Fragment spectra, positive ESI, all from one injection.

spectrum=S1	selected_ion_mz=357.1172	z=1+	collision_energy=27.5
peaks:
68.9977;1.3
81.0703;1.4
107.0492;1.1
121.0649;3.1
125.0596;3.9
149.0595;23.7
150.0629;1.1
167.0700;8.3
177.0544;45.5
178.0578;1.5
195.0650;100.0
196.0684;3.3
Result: [M+H]+ of Gentiopicroside (C16H20O9); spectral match. C=CC1C2=CCOC(=O)C2=COC1OC1OC(CO)C(O)C(O)C1O Isomers are not excluded. Belongs to Organic oxygen compounds / Organooxygen compounds.
Annotated peaks: m/z 121.0649 C8H9O+ | m/z 149.0595 C9H9O2+ | m/z 177.0544 C10H9O3+ | m/z 195.0650 C10H11O4+

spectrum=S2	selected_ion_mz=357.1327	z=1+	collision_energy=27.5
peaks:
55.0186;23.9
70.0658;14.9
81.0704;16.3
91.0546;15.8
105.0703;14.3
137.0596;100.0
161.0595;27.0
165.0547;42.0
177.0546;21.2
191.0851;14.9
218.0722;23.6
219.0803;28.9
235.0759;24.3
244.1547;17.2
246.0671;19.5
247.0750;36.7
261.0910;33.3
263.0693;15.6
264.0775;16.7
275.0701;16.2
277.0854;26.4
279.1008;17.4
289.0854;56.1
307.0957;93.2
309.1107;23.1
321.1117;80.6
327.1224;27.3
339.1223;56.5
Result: Level 4: C20H21O6+.
Annotated peaks: m/z 55.0186 C3H3O+ | m/z 81.0704 C6H9+ | m/z 91.0546 C7H7+ | m/z 105.0703 C8H9+ | m/z 137.0596 C8H9O2+ | m/z 161.0595 C10H9O2+ | m/z 165.0547 C9H9O3+ | m/z 177.0546 C10H9O3+ | m/z 191.0851 C15H11+ | m/z 218.0722 C16H10O+• | m/z 219.0803 C16H11O+ | m/z 235.0759 C16H11O2+ | m/z 246.0671 C17H10O2+• | m/z 247.0750 C17H11O2+ | m/z 261.0910 C18H13O2+ | m/z 264.0775 C17H12O3+• | m/z 275.0701 C18H11O3+ | m/z 277.0854 C18H13O3+ | m/z 279.1008 C18H15O3+ | m/z 289.0854 C19H13O3+ | m/z 307.0957 C19H15O4+ | m/z 321.1117 C20H17O4+ | m/z 327.1224 C19H19O5+ | m/z 339.1223 C20H19O5+

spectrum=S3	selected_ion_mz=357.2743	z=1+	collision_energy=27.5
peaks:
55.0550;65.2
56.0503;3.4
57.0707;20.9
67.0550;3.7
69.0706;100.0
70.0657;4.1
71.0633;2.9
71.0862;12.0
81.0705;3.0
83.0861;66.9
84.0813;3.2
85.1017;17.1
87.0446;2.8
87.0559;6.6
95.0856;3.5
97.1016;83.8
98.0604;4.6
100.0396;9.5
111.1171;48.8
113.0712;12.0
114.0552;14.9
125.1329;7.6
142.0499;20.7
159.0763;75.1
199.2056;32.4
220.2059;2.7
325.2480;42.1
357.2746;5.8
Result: Ion formula C19H37N2O4+; adduct and structure open.
Annotated peaks: m/z 55.0550 C4H7+ | m/z 57.0707 C4H9+ | m/z 69.0706 C5H9+ | m/z 70.0657 C4H8N+ | m/z 71.0862 C5H11+ | m/z 83.0861 C6H11+ | m/z 85.1017 C6H13+ | m/z 87.0559 C3H7N2O+ | m/z 97.1016 C7H13+ | m/z 98.0604 C5H8NO+ | m/z 100.0396 C4H6NO2+ | m/z 111.1171 C8H15+ | m/z 113.0712 C5H9N2O+ | m/z 114.0552 C5H8NO2+ | m/z 125.1329 C9H17+ | m/z 142.0499 C6H8NO3+ | m/z 159.0763 C6H11N2O3+ | m/z 199.2056 C13H27O+ | m/z 325.2480 C18H33N2O3+ | m/z 357.2746 precursor

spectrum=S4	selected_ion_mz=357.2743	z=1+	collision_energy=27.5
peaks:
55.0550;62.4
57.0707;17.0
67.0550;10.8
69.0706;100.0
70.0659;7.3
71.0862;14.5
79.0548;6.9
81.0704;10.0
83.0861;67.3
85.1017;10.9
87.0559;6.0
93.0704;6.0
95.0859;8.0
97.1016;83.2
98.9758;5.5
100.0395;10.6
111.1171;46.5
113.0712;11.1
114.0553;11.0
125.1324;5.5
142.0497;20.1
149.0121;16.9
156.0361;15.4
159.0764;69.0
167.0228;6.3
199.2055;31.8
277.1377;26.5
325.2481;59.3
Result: Ion formula C19H37N2O4+; adduct and structure open.
Annotated peaks: m/z 55.0550 C4H7+ | m/z 57.0707 C4H9+ | m/z 67.0550 C5H7+ | m/z 69.0706 C5H9+ | m/z 70.0659 C4H8N+ | m/z 71.0862 C5H11+ | m/z 79.0548 C6H7+ | m/z 81.0704 C6H9+ | m/z 83.0861 C6H11+ | m/z 85.1017 C6H13+ | m/z 87.0559 C3H7N2O+ | m/z 93.0704 C7H9+ | m/z 95.0859 C7H11+ | m/z 97.1016 C7H13+ | m/z 100.0395 C4H6NO2+ | m/z 111.1171 C8H15+ | m/z 113.0712 C5H9N2O+ | m/z 114.0553 C5H8NO2+ | m/z 125.1324 C9H17+ | m/z 142.0497 C6H8NO3+ | m/z 159.0764 C6H11N2O3+ | m/z 199.2055 C13H27O+ | m/z 325.2481 C18H33N2O3+

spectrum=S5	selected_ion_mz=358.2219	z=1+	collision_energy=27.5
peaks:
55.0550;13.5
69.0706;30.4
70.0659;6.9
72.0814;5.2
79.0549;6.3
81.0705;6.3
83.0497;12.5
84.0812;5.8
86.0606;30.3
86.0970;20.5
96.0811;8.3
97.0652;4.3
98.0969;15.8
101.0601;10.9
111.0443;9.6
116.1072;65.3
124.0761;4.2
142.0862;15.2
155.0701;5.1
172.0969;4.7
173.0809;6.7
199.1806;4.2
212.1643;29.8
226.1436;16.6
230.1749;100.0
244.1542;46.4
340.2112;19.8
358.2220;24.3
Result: Ion formula C18H32NO6+; adduct and structure open.
Annotated peaks: m/z 55.0550 C4H7+ | m/z 69.0706 C5H9+ | m/z 70.0659 C4H8N+ | m/z 72.0814 C4H10N+ | m/z 79.0549 C6H7+ | m/z 81.0705 C6H9+ | m/z 83.0497 C5H7O+ | m/z 84.0812 C5H10N+ | m/z 86.0606 C4H8NO+ | m/z 86.0970 C5H12N+ | m/z 96.0811 C6H10N+ | m/z 97.0652 C6H9O+ | m/z 98.0969 C6H12N+ | m/z 101.0601 C5H9O2+ | m/z 111.0443 C6H7O2+ | m/z 116.1072 C6H14NO+ | m/z 124.0761 C7H10NO+ | m/z 142.0862 C7H12NO2+ | m/z 155.0701 C8H11O3+ | m/z 172.0969 C8H14NO3+ | m/z 173.0809 C8H13O4+ | m/z 212.1643 C12H22NO2+ | m/z 226.1436 C12H20NO3+ | m/z 230.1749 C12H24NO3+ | m/z 244.1542 C12H22NO4+ | m/z 340.2112 C18H30NO5+ | m/z 358.2220 precursor

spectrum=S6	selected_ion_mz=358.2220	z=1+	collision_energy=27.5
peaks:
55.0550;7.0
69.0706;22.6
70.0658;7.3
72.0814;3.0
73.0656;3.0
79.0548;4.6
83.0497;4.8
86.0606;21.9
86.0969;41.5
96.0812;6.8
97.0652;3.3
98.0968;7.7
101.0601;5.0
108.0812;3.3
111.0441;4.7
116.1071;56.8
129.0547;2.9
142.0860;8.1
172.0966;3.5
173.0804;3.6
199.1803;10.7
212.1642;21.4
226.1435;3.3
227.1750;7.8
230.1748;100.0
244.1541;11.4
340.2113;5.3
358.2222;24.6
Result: Ion formula C18H32NO6+; adduct and structure open.
Annotated peaks: m/z 55.0550 C4H7+ | m/z 69.0706 C5H9+ | m/z 70.0658 C4H8N+ | m/z 79.0548 C6H7+ | m/z 83.0497 C5H7O+ | m/z 86.0606 C4H8NO+ | m/z 86.0969 C5H12N+ | m/z 96.0812 C6H10N+ | m/z 98.0968 C6H12N+ | m/z 101.0601 C5H9O2+ | m/z 111.0441 C6H7O2+ | m/z 116.1071 C6H14NO+ | m/z 142.0860 C7H12NO2+ | m/z 212.1642 C12H22NO2+ | m/z 230.1748 C12H24NO3+ | m/z 244.1541 C12H22NO4+ | m/z 340.2113 C18H30NO5+ | m/z 358.2222 precursor

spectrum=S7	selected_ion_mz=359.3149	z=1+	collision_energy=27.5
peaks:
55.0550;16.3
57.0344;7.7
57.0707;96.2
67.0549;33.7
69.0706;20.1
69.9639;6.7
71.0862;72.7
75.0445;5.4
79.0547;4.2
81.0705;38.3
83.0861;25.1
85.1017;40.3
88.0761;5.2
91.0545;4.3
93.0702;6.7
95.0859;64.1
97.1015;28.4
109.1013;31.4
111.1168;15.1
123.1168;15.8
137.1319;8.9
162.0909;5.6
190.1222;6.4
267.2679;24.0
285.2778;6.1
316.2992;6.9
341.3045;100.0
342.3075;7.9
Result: [M+H]+ of MG 18:0, C21H42O4; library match, given at the level the spectrum supports.
Annotated peaks: m/z 55.0550 C4H7+ | m/z 57.0344 C3H5O+ | m/z 57.0707 C4H9+ | m/z 67.0549 C5H7+ | m/z 69.0706 C5H9+ | m/z 71.0862 C5H11+ | m/z 75.0445 C3H7O2+ | m/z 81.0705 C6H9+ | m/z 83.0861 C6H11+ | m/z 85.1017 C6H13+ | m/z 95.0859 C7H11+ | m/z 97.1015 C7H13+ | m/z 109.1013 C8H13+ | m/z 111.1168 C8H15+ | m/z 123.1168 C9H15+ | m/z 137.1319 C10H17+ | m/z 267.2679 C18H35O+ | m/z 341.3045 C21H41O3+

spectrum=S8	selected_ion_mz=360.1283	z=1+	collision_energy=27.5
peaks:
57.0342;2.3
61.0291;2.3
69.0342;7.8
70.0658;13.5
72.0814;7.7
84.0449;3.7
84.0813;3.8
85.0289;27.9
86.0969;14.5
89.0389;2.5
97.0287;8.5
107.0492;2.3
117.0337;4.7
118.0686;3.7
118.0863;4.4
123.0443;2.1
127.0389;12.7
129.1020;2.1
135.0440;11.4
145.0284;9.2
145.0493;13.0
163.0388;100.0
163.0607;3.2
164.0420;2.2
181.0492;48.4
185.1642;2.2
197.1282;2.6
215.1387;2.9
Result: Ion formula C15H22NO9+; adduct and structure open.
Annotated peaks: m/z 69.0342 C4H5O+ | m/z 85.0289 C4H5O2+ | m/z 97.0287 C5H5O2+ | m/z 117.0337 C8H5O+ | m/z 127.0389 C6H7O3+ | m/z 135.0440 C8H7O2+ | m/z 145.0284 C9H5O2+ | m/z 145.0493 C6H9O4+ | m/z 163.0388 C9H7O3+ | m/z 181.0492 C9H9O4+

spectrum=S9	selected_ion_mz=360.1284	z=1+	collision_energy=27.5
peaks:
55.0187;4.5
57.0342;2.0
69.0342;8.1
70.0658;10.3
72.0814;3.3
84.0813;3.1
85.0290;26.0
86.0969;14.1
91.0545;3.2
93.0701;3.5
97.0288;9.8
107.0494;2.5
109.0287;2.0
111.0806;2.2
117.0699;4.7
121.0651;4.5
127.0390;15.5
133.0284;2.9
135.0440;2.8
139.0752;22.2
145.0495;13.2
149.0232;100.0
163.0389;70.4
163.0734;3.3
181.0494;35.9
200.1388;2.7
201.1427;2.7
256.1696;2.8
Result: Ion formula C15H22NO9+; adduct and structure open. Class: Organooxygen compounds.
Annotated peaks: m/z 55.0187 C3H3O+ | m/z 69.0342 C4H5O+ | m/z 85.0290 C4H5O2+ | m/z 97.0288 C5H5O2+ | m/z 117.0699 C9H9+ | m/z 121.0651 C8H9O+ | m/z 127.0390 C6H7O3+ | m/z 139.0752 C8H11O2+ | m/z 145.0495 C6H9O4+ | m/z 149.0232 C8H5O3+ | m/z 163.0389 C9H7O3+ | m/z 181.0494 C9H9O4+

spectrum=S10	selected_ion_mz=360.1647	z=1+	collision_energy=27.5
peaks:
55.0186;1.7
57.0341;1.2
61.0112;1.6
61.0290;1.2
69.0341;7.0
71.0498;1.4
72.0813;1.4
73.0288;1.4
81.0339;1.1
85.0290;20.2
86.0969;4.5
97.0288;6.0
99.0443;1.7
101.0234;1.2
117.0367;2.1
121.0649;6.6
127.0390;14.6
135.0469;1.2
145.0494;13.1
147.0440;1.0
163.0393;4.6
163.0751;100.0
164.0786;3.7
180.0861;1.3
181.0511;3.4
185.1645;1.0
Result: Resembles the [M+NH4]+ spectrum of 2-[4-(2-hydroxyethyl)phenoxy]-6-(hydroxymethyl)oxane-3,4,5-triol (OCCc1ccc(OC2OC(CO)C(O)C(O)C2O)cc1, m/z 318.1547); the precursor differs by +C2H2O. Likely C16H22O8, observed as [M+NH4]+. The scaffold is a hypothesis.
Annotated peaks: m/z 55.0186 C3H3O+ | m/z 57.0341 C3H5O+ | m/z 61.0290 C2H5O2+ | m/z 69.0341 C4H5O+ | m/z 71.0498 C4H7O+ | m/z 73.0288 C3H5O2+ | m/z 81.0339 C5H5O+ | m/z 85.0290 C4H5O2+ | m/z 86.0969 C5H12N+ | m/z 97.0288 C5H5O2+ | m/z 99.0443 C5H7O2+ | m/z 121.0649 C8H9O+ | m/z 127.0390 C6H7O3+ | m/z 145.0494 C6H9O4+ | m/z 163.0751 C10H11O2+ | m/z 180.0861 C6H14NO5+

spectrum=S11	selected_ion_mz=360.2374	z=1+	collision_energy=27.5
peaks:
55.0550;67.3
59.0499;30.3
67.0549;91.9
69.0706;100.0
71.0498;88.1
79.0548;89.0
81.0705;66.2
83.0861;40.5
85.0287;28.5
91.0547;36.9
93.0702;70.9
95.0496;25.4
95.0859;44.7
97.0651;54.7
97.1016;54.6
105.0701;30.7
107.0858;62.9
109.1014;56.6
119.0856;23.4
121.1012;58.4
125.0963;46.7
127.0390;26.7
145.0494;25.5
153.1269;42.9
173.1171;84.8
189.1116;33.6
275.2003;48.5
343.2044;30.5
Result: Ion C18H34NO6+, likely [M+NH4]+ of C18H30O6; structure open.
Annotated peaks: m/z 55.0550 C4H7+ | m/z 59.0499 C3H7O+ | m/z 67.0549 C5H7+ | m/z 69.0706 C5H9+ | m/z 71.0498 C4H7O+ | m/z 79.0548 C6H7+ | m/z 81.0705 C6H9+ | m/z 83.0861 C6H11+ | m/z 85.0287 C4H5O2+ | m/z 91.0547 C7H7+ | m/z 93.0702 C7H9+ | m/z 95.0496 C6H7O+ | m/z 95.0859 C7H11+ | m/z 97.0651 C6H9O+ | m/z 97.1016 C7H13+ | m/z 105.0701 C8H9+ | m/z 107.0858 C8H11+ | m/z 109.1014 C8H13+ | m/z 119.0856 C9H11+ | m/z 121.1012 C9H13+ | m/z 125.0963 C8H13O+ | m/z 127.0390 C6H7O3+ | m/z 145.0494 C6H9O4+ | m/z 153.1269 C10H17O+ | m/z 173.1171 C9H17O3+ | m/z 189.1116 C9H17O4+

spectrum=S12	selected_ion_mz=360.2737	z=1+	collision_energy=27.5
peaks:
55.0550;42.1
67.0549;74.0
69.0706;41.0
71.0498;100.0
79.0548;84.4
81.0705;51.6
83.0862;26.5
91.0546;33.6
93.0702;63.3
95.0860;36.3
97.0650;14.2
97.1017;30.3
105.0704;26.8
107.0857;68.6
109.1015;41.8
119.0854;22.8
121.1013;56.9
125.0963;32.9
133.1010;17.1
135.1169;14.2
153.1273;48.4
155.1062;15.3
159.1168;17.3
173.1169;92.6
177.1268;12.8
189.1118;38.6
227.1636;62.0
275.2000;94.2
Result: Ion C19H38NO5+, likely [M+NH4]+ of C19H34O5; structure open. Class: Fatty Acyls.
Annotated peaks: m/z 55.0550 C4H7+ | m/z 67.0549 C5H7+ | m/z 69.0706 C5H9+ | m/z 71.0498 C4H7O+ | m/z 79.0548 C6H7+ | m/z 81.0705 C6H9+ | m/z 83.0862 C6H11+ | m/z 91.0546 C7H7+ | m/z 93.0702 C7H9+ | m/z 95.0860 C7H11+ | m/z 97.0650 C6H9O+ | m/z 97.1017 C7H13+ | m/z 105.0704 C8H9+ | m/z 107.0857 C8H11+ | m/z 109.1015 C8H13+ | m/z 119.0854 C9H11+ | m/z 121.1013 C9H13+ | m/z 125.0963 C8H13O+ | m/z 133.1010 C10H13+ | m/z 135.1169 C10H15+ | m/z 153.1273 C10H17O+ | m/z 155.1062 C9H15O2+ | m/z 159.1168 C12H15+ | m/z 173.1169 C9H17O3+ | m/z 177.1268 C12H17O+ | m/z 189.1118 C9H17O4+ | m/z 227.1636 C13H23O3+ | m/z 275.2000 C18H27O2+

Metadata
Species named by the depositors: Coriandrum sativum
Acquired on: Q Exactive
Project: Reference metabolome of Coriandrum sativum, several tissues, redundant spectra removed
